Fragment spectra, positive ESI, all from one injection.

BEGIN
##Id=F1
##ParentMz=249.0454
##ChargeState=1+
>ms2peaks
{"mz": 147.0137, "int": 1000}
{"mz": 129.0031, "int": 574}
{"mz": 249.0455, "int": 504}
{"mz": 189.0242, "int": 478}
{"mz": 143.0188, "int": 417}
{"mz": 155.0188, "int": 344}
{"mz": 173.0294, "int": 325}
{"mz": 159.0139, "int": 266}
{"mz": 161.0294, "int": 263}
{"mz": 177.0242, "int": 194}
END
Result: Not annotated. tR 0.3 min.

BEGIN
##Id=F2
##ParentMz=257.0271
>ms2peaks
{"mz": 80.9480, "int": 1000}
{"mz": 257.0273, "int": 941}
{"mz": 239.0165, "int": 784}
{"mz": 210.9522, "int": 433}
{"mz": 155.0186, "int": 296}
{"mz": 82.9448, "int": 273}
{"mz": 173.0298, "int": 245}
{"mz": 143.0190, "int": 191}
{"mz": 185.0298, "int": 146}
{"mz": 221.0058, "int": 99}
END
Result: Not annotated. tR 0.4 min.

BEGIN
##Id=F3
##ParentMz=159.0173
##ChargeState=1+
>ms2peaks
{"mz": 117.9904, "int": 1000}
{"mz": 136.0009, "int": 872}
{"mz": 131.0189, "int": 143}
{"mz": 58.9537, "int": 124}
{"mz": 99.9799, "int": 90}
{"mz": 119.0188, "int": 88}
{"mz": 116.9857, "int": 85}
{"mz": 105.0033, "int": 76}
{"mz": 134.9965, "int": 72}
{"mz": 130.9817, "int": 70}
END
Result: Not annotated. tR 0.4 min.

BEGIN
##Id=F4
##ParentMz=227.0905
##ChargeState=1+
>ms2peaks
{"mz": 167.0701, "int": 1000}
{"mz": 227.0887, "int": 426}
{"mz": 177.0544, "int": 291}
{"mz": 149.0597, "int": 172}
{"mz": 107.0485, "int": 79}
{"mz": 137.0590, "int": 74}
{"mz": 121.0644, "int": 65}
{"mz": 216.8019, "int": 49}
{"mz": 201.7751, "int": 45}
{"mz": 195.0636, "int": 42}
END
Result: Likely formula C11H14O5 ([M+H]+, ion C11H15O5+). tR 0.5 min.
Peak assignments: 227.0887 precursor; 177.0544 C10H9O3+ (CH6O2 lost); 167.0701 C9H11O3+ (C2H4O2 lost); 149.0597 C9H9O2+ (C2H6O3 lost); 137.0590 C8H9O2+ (C3H6O3 lost); 121.0644 C8H9O+; 107.0485 C7H7O+

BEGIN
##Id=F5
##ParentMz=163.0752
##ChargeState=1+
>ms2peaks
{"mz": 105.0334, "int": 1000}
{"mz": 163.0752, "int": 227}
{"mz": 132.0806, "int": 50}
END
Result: Ion formula C10H11O2+; adduct and structure open. tR 0.5 min.
Peak assignments: 163.0752 precursor; 105.0334 C7H5O+ (C3H6O lost)

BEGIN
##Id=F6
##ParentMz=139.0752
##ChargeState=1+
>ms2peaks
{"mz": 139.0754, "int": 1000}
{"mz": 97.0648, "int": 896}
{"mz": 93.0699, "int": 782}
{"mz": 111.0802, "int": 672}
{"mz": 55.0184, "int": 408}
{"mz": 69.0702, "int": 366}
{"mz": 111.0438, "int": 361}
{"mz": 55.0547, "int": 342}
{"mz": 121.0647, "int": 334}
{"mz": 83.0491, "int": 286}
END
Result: Ion formula C8H11O2+; adduct and structure open. tR 0.5 min.
Peak assignments: 139.0754 precursor; 121.0647 C8H9O+ (H2O lost); 111.0802 C7H11O+ (CO lost); 111.0438 C6H7O2+ (C2H4 lost); 97.0648 C6H9O+ (C2H2O lost); 93.0699 C7H9+ (CH2O2 lost); 83.0491 C5H7O+ (C3H4O lost); 69.0702 C5H9+ (C3H2O2 lost); 55.0547 C4H7+ (C4H4O2 lost); 55.0184 C3H3O+ (C5H8O lost)

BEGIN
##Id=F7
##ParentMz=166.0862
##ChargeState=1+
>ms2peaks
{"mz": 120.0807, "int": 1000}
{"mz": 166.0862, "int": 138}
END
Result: Ion formula C9H12NO2+; adduct and structure open. Class: Carboxylic acids and derivatives. tR 0.5 min.
Peak assignments: 166.0862 precursor; 120.0807 C8H10N+ (CH2O2 lost)

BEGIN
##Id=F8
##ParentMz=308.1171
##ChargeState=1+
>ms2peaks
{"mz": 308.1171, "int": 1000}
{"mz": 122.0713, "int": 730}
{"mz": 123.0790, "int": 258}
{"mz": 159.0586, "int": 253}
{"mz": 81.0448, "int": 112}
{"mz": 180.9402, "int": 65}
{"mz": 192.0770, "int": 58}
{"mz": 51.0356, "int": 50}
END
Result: Ion formula C13H18N5O2S+; adduct and structure open. tR 0.5 min.
Peak assignments: 308.1171 precursor; 192.0770 C9H10N3O2+; 159.0586 C6H11N2OS+; 123.0790 C6H9N3+•; 122.0713 C6H8N3+; 81.0448 C4H5N2+

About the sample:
Source given for the study: environmental samples
Instrument: Q Exactive
Preparation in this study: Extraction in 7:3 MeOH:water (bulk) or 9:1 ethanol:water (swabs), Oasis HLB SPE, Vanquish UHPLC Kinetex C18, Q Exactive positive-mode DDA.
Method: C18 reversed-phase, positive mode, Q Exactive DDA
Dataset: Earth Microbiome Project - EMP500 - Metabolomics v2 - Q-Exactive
